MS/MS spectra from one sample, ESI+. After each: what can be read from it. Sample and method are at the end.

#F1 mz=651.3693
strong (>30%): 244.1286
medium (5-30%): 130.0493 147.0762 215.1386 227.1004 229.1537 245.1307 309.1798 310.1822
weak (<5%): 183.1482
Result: Ion formula C31H51N6O9+; adduct and structure open. Observed at 4.5 min.

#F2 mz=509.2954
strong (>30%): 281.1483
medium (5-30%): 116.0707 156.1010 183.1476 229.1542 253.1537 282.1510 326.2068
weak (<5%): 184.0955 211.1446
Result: Ion C25H41N4O7+, likely [M+H]+ of C25H40N4O7; structure open. Class: Polypeptides. Observed at 4.6 min.

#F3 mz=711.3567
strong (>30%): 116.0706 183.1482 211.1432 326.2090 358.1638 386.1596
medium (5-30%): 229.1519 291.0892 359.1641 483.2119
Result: Best formula C39H44F2N8O3 as [M+H]+; not identified further. Observed at 5.1 min.

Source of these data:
Source given for the study: environmental samples
Acquired on: maXis
Preparation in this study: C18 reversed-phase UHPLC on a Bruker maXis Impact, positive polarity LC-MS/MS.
Setting: cave
Material: bacterial isolate
Project: Cave Bacteria Metabolic Profiling
Accession: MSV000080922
